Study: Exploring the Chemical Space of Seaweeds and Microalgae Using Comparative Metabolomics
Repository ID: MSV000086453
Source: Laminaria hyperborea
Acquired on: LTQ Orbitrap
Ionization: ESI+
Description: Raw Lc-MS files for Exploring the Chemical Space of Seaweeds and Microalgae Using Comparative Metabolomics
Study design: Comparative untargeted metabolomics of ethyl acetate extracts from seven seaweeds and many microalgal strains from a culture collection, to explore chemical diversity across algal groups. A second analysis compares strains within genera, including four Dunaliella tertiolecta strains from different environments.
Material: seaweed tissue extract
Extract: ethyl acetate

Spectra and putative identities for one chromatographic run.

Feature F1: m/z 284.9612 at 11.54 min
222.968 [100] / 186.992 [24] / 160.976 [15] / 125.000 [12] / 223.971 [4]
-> [M+H]+, C6H12Cl3O4P, C(Cl)COP(=O)(OCCCl)OCCCl, Tris(2-chloroethyl) phosphate [level 2]. (Organic acids and derivatives > Organic phosphoric acids and derivatives)

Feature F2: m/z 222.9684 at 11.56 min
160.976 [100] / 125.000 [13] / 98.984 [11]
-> Ion formula C4H10Cl2O4P+; adduct and structure open. May be an in-source fragment.

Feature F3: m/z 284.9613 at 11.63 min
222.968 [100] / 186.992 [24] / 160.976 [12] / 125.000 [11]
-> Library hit: Tris(2-chloroethyl) phosphate; C6H12Cl3O4P; [M+H]+; O=P(OCCCl)(OCCCl)OCCCl. Class: Organic phosphoric acids and derivatives.

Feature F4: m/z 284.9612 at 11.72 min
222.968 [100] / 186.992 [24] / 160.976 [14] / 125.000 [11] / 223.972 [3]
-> Level 2: Tris(2-chloroethyl) phosphate | C6H12Cl3O4P | [M+H]+ | O=P(OCCCl)(OCCCl)OCCCl. Belongs to Organic acids and derivatives > Organic phosphoric acids and derivatives.

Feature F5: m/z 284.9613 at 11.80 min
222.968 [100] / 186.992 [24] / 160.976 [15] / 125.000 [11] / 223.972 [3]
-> [M+H]+, C6H12Cl3O4P, O=P(OCCCl)(OCCCl)OCCCl, Tris(2-chloroethyl) phosphate [level 2]. Compound class: Organic phosphoric acids and derivatives.

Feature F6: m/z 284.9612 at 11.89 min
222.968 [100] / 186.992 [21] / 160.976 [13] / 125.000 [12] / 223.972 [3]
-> C6H12Cl3O4P, seen as [M+H]+. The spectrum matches Tris(2-chloroethyl) phosphate, O=P(OCCCl)(OCCCl)OCCCl (MSI level 2). (Organic acids and derivatives > Organic phosphoric acids and derivatives)

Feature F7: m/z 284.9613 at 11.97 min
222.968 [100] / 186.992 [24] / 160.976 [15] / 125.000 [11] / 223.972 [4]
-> Tris(2-chloroethyl) phosphate, C6H12Cl3O4P, [M+H]+, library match (level 2). SMILES O=P(OCCCl)(OCCCl)OCCCl. Compound class: Organic phosphoric acids and derivatives.

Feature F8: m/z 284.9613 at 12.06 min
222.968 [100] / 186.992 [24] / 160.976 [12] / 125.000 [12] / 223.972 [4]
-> [M+H]+, C6H12Cl3O4P, O=P(OCCCl)(OCCCl)OCCCl, Tris(2-chloroethyl) phosphate [level 2]. Compound class: Organic acids and derivatives > Organic phosphoric acids and derivatives.

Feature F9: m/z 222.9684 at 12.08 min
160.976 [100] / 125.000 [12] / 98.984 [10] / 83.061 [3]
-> Ion formula C4H10Cl2O4P+; adduct and structure open. May be an in-source fragment.

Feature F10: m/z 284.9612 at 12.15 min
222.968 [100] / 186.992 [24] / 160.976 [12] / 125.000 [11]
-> Tris(2-chloroethyl) phosphate, C6H12Cl3O4P, [M+H]+, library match (level 2). SMILES O=P(OCCCl)(OCCCl)OCCCl. Belongs to Organic phosphoric acids and derivatives.

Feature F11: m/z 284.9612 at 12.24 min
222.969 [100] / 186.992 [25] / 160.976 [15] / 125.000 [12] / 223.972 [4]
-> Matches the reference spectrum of Tris(2-chloroethyl) phosphate. Formula C6H12Cl3O4P, ion [M+H]+, structure O=P(OCCCl)(OCCCl)OCCCl. (Organic acids and derivatives / Organic phosphoric acids and derivatives)

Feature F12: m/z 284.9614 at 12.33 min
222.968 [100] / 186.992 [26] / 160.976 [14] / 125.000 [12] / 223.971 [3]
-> Level 2: Tris(2-chloroethyl) phosphate | C6H12Cl3O4P | [M+H]+ | O=P(OCCCl)(OCCCl)OCCCl. Belongs to Organic acids and derivatives / Organic phosphoric acids and derivatives.

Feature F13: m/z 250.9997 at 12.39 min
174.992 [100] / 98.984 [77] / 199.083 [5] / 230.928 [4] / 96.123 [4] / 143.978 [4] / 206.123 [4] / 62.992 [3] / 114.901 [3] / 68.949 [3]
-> Ion formula C6H14Cl2O4P+; adduct and structure open. May be an in-source fragment.

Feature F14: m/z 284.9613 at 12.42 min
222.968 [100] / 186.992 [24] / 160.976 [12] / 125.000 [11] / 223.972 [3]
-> Level 2: Tris(2-chloroethyl) phosphate | C6H12Cl3O4P | [M+H]+ | O=P(OCCCl)(OCCCl)OCCCl. Belongs to Organic phosphoric acids and derivatives.

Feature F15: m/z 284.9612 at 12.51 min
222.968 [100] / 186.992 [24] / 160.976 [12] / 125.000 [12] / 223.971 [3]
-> Tris(2-chloroethyl) phosphate, C6H12Cl3O4P, [M+H]+, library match (level 2). SMILES O=P(OCCCl)(OCCCl)OCCCl. Belongs to Organic phosphoric acids and derivatives.

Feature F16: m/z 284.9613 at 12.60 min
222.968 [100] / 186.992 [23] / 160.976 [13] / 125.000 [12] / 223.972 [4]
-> Putatively Tris(2-chloroethyl) phosphate (C6H12Cl3O4P, [M+H]+): O=P(OCCCl)(OCCCl)OCCCl. (Organic acids and derivatives > Organic phosphoric acids and derivatives)

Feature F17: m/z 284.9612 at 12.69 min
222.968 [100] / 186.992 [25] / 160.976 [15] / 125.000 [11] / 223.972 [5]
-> Putatively Tris(2-chloroethyl) phosphate (C6H12Cl3O4P, [M+H]+): O=P(OCCCl)(OCCCl)OCCCl. Class: Organic acids and derivatives > Organic phosphoric acids and derivatives.

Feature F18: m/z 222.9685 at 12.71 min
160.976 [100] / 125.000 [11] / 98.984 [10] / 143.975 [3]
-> Ion formula C4H10Cl2O4P+; adduct and structure open. May be an in-source fragment.

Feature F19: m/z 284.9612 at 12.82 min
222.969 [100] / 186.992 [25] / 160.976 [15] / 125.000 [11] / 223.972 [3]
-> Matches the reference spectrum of Tris(2-chloroethyl) phosphate. Formula C6H12Cl3O4P, ion [M+H]+, structure O=P(OCCCl)(OCCCl)OCCCl. Class: Organic acids and derivatives / Organic phosphoric acids and derivatives.

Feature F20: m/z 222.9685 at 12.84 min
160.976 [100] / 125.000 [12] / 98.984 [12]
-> Ion formula C4H10Cl2O4P+; adduct and structure open. May be an in-source fragment.

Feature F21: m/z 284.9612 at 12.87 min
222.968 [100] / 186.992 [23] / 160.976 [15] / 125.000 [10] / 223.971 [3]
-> Neutral formula C6H12Cl3O4P ([M+H]+); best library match Tris(2-chloroethyl) phosphate, SMILES O=P(OCCCl)(OCCCl)OCCCl. (Organic phosphoric acids and derivatives)

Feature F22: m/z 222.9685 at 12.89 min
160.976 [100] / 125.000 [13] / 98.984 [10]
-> Ion formula C4H10Cl2O4P+; adduct and structure open. May be an in-source fragment.

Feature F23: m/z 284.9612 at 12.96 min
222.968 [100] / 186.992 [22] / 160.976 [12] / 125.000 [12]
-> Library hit: Tris(2-chloroethyl) phosphate; C6H12Cl3O4P; [M+H]+; O=P(OCCCl)(OCCCl)OCCCl. Class: Organic phosphoric acids and derivatives.

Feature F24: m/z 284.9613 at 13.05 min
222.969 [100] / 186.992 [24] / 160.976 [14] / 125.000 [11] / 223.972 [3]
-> C6H12Cl3O4P, seen as [M+H]+. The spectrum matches Tris(2-chloroethyl) phosphate, O=P(OCCCl)(OCCCl)OCCCl (MSI level 2). Compound class: Organic phosphoric acids and derivatives.

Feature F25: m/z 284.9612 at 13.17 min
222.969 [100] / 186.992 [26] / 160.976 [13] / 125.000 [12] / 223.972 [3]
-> C6H12Cl3O4P, seen as [M+H]+. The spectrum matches Tris(2-chloroethyl) phosphate, O=P(OCCCl)(OCCCl)OCCCl (MSI level 2). Class: Organic acids and derivatives / Organic phosphoric acids and derivatives.

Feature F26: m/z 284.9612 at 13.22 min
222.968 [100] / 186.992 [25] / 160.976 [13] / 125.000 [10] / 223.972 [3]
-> [M+H]+, C6H12Cl3O4P, O=P(OCCCl)(OCCCl)OCCCl, Tris(2-chloroethyl) phosphate [level 2]. (Organic phosphoric acids and derivatives)

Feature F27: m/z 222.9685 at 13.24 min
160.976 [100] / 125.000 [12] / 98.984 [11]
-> Ion formula C4H10Cl2O4P+; adduct and structure open. May be an in-source fragment.

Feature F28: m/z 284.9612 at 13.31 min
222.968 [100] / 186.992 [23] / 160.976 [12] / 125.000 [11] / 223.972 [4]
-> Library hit: Tris(2-chloroethyl) phosphate; C6H12Cl3O4P; [M+H]+; O=P(OCCCl)(OCCCl)OCCCl. Compound class: Organic acids and derivatives > Organic phosphoric acids and derivatives.

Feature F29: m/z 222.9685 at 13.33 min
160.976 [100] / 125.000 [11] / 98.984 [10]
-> Ion formula C4H10Cl2O4P+; adduct and structure open. May be an in-source fragment.
